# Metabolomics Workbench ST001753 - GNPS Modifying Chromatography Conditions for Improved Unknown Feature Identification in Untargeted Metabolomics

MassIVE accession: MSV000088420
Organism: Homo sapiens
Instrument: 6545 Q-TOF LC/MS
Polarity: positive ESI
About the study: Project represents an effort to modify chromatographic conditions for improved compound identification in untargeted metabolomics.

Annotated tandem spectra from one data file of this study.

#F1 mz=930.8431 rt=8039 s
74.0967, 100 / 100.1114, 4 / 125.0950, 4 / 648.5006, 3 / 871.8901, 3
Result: The ion is C59H112NO6+. Likely class: Glycerolipids. (p = 0.97)

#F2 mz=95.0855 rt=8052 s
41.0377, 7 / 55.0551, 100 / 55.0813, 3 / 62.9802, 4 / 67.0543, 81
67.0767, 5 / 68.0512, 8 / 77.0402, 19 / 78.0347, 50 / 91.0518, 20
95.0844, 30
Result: The ion is C7H11+. (p = 0.92).
Annotated peaks: 41.0377: C3H5+ loss of C4H6; 55.0551: C4H7+ loss of C3H4; 67.0543: C5H7+ loss of C2H4; 95.0844: precursor

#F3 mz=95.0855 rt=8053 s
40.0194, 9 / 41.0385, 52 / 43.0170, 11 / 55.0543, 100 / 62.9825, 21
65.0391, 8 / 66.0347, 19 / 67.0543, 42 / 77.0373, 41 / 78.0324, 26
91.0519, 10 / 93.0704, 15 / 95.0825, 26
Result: The ion is C7H11+. (p = 1.00).
Annotated peaks: 41.0385: C3H5+ loss of C4H6; 55.0543: C4H7+ loss of C3H4; 65.0391: C5H5+ loss of C2H6; 67.0543: C5H7+ loss of C2H4

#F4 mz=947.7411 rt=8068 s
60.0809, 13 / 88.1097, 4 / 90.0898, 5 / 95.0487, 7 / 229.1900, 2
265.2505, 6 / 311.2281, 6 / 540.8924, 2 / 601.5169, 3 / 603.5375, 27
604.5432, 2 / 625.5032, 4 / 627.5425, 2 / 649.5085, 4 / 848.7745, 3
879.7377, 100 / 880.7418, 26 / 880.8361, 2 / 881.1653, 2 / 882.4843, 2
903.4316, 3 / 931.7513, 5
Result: Unassigned.

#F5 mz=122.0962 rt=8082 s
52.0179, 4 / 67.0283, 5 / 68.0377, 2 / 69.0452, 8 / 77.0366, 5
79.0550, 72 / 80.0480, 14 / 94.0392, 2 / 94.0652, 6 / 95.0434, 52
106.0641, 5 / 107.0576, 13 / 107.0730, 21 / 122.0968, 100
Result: C8H12N+; most likely C8H11N as [M+H]+. No structure assigned. (p = 0.95).
Possible structures for C8H11N [M+H]+ (probability): 0.16 2,4,6-Trimethylpyridine, Cc1cc(C)nc(C)c1; 0.09 3,5-Xylidine, Cc1cc(C)cc(N)c1; 0.06 2,5-Xylidine, Cc1ccc(C)c(N)c1; 0.69 other
Annotated peaks: 52.0179: C3H2N+ loss of C5H10; 79.0550: C6H7+ loss of C2H5N; 80.0480: C5H6N+ loss of C3H6; 94.0652: C6H8N+ loss of C2H4; 106.0641: C7H8N+ loss of CH4; 122.0968: precursor

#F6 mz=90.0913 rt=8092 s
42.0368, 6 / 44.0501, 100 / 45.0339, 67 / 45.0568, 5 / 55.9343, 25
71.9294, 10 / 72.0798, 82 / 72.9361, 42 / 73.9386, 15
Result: C4H12NO+; most likely C4H11NO as [M+H]+. No structure assigned. Likely class: Organonitrogen compounds. (p = 0.98).
Possible structures for C4H11NO [M+H]+ (probability): 0.34 2-(ethylamino)ethanol, CCNCCO; 0.19 Dimethylethanolamine, CN(C)CCO; 0.47 other
Annotated peaks: 44.0501: C2H6N+ loss of C2H6O; 45.0339: C2H5O+ loss of C2H7N; 72.0798: C4H10N+ loss of H2O

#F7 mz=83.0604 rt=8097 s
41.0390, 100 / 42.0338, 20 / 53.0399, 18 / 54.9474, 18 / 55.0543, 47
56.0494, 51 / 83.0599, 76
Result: C4H7N2+; most likely C4H6N2 as [M+H]+. No structure assigned. (p = 0.96).
Annotated peaks: 41.0390: C3H5+ loss of CH2N2; 42.0338: C2H4N+ loss of C2H3N; 56.0494: C3H6N+ loss of HCN; 83.0599: precursor

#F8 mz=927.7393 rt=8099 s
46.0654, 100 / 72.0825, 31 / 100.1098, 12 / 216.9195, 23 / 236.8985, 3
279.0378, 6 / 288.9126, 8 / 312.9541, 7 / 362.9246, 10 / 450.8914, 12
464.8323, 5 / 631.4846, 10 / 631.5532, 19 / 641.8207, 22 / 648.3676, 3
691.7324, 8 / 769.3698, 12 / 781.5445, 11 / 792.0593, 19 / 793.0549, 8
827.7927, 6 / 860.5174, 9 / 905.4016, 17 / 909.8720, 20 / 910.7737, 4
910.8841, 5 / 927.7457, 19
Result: No annotation.

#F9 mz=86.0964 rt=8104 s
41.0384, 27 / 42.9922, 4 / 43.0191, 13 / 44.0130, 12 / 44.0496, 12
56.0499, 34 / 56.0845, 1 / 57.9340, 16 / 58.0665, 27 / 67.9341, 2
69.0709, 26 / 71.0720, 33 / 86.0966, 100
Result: C5H12N+; most likely C5H11N as [M+H]+. No structure assigned. (p = 0.91).
Annotated peaks: 41.0384: C3H5+ loss of C2H7N; 44.0496: C2H6N+ loss of C3H6; 56.0499: C3H6N+ loss of C2H6; 69.0709: C5H9+ loss of NH3; 86.0966: precursor

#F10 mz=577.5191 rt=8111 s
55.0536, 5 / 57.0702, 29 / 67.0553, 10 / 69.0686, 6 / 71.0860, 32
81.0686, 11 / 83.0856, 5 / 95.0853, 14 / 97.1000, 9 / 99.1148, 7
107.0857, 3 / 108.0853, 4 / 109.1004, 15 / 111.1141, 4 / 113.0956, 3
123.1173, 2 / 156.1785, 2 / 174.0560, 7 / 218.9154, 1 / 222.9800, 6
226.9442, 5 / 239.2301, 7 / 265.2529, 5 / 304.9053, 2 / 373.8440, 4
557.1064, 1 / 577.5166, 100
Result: The ion is C37H69O4+. Likely class: Glycerolipids. (p = 1.00).
Annotated peaks: 55.0536: C4H7+; 57.0702: C4H9+; 67.0553: C5H7+; 69.0686: C5H9+; 71.0860: C5H11+; 81.0686: C6H9+; 83.0856: C6H11+; 95.0853: C7H11+; 97.1000: C7H13+; 107.0857: C8H11+; 109.1004: C8H13+; 113.0956: C7H13O+; 123.1173: C9H15+; 265.2529: C18H33O+; 577.5166: precursor

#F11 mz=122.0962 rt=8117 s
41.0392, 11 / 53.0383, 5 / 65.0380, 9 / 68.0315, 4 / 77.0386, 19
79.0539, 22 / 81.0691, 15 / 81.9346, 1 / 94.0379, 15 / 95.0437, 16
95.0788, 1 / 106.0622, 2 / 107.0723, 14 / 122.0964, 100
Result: The ion is C8H12N+. Likely class: Pyridines and derivatives. (p = 0.99).
Annotated peaks: 41.0392: C3H5+ loss of C5H7N; 53.0383: C4H5+ loss of C4H7N; 65.0380: C5H5+ loss of C3H7N; 77.0386: C6H5+ loss of C2H7N; 79.0539: C6H7+ loss of C2H5N; 81.0691: C6H9+ loss of C2H3N; 122.0964: precursor

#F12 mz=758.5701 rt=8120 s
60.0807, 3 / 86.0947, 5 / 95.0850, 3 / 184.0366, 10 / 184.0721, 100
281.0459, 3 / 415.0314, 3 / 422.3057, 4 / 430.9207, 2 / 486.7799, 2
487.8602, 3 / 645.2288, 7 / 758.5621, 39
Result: [M+H]+ of PC 34:2, C42H80NO8P (rule-based lipid annotation).
Annotated peaks: 184.0366: C4H11NO5P+; 184.0721: C5H15NO4P+; 758.5621: precursor

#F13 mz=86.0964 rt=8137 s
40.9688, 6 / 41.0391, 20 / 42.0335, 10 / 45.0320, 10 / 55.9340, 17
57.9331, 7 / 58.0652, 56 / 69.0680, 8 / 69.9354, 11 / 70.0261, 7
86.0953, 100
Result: C5H12N+; most likely C5H11N as [M+H]+. No structure assigned. (p = 0.95).
Possible structures for C5H11N [M+H]+ (probability): 0.08 2-ethyl-3-methylaziridine, CCC1NC1C; 0.03 2-Methylpyrrolidine, CC1CCCN1; 0.89 other
Annotated peaks: 41.0391: C3H5+ loss of C2H7N; 42.0335: C2H4N+ loss of C3H8; 58.0652: C3H8N+ loss of C2H4; 86.0953: precursor

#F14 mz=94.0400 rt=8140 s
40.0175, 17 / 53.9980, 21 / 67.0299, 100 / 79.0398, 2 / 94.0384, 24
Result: C4H4N3+; most likely C4H3N3 as [M+H]+. No structure assigned. (p = 0.94).
Annotated peaks: 40.0175: C2H2N+ loss of C2H2N2; 67.0299: C3H3N2+ loss of HCN

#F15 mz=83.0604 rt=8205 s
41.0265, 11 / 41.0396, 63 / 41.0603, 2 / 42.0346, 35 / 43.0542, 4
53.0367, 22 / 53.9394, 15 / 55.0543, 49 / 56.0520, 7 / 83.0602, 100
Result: The ion is C4H7N2+. (p = 1.00).
Annotated peaks: 41.0396: C3H5+ loss of CH2N2; 42.0346: C2H4N+ loss of C2H3N; 43.0542: C3H7+ loss of CN2; 83.0602: precursor

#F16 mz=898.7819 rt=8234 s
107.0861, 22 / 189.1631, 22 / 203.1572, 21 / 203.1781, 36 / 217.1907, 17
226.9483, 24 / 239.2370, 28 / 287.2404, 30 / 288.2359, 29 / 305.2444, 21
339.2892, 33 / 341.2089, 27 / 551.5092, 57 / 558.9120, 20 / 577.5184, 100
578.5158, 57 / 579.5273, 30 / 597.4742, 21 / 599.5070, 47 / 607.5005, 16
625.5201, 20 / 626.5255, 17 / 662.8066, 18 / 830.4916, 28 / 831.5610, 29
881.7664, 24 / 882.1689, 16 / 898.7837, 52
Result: The ion is C57H104NO6+. Likely class: Glycerolipids. (p = 0.98).
Annotated peaks: 107.0861: C8H11+; 189.1631: C14H21+; 203.1781: C15H23+; 239.2370: C16H31O+; 305.2444: C20H33O2+; 339.2892: C21H39O3+; 341.2089: C22H29O3+; 577.5184: C37H69O4+; 578.5158: C36H68NO4+; 599.5070: C39H67O4+; 625.5201: C41H69O4+; 898.7837: precursor

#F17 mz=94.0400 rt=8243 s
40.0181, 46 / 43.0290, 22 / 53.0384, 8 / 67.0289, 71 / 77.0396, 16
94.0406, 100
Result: C4H4N3+; most likely C4H3N3 as [M+H]+. No structure assigned. (p = 0.94).
Possible structures for C4H3N3 [M+H]+ (probability): 0.08 1H-imidazole-5-carbonitrile, N#Cc1cnc[nH]1; 0.07 2-(aminomethylidene)propanedinitrile, N#CC(C#N)=CN; 0.85 other
Annotated peaks: 40.0181: C2H2N+ loss of C2H2N2; 67.0289: C3H3N2+ loss of HCN; 94.0406: precursor

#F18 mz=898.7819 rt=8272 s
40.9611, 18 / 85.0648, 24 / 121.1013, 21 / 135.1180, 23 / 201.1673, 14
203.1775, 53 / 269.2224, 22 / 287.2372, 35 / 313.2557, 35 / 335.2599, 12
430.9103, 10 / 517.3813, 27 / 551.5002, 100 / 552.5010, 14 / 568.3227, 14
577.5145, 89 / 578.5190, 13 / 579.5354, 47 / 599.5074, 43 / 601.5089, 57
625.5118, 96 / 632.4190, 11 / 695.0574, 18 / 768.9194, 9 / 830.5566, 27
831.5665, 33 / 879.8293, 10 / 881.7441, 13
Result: The ion is C57H104NO6+. Likely class: Glycerolipids. (p = 0.99).
Annotated peaks: 85.0648: C5H9O+; 121.1013: C9H13+; 203.1775: C15H23+; 287.2372: C20H31O+; 551.5002: C35H67O4+; 577.5145: C37H69O4+; 579.5354: C37H71O4+

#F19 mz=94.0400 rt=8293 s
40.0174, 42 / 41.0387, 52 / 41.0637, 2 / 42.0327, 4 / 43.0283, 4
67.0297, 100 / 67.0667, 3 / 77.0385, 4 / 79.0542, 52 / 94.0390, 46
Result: C4H4N3+; most likely C4H3N3 as [M+H]+. No structure assigned. (p = 0.98).
Possible structures for C4H3N3 [M+H]+ (probability): 0.06 1H-imidazole-5-carbonitrile, N#Cc1cnc[nH]1; 0.05 2-(cyanomethylideneamino)acetonitrile, N#CC=NCC#N; 0.03 2-(aminomethylidene)propanedinitrile, N#CC(C#N)=CN; 0.86 other
Annotated peaks: 40.0174: C2H2N+ loss of C2H2N2; 67.0297: C3H3N2+ loss of HCN; 94.0390: precursor

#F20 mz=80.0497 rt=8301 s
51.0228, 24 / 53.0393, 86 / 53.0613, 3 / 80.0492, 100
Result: The ion is C5H6N+. (p = 0.99).
Annotated peaks: 51.0228: C4H3+ loss of CH3N; 53.0393: C4H5+ loss of HCN; 80.0492: precursor

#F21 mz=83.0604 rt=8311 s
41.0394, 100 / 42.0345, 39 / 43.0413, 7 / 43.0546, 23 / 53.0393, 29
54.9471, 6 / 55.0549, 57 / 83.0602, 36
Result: The ion is C4H7N2+. (p = 1.00).
Annotated peaks: 41.0394: C3H5+ loss of CH2N2; 42.0345: C2H4N+ loss of C2H3N; 43.0546: C3H7+ loss of CN2; 83.0602: precursor

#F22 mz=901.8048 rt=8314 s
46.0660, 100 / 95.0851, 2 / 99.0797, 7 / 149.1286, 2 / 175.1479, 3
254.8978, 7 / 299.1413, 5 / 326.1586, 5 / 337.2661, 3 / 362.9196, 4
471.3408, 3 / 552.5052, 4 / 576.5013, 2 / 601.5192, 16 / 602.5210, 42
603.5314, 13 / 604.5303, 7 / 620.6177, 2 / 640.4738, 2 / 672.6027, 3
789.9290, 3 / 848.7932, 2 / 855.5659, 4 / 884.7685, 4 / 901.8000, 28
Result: Unassigned.
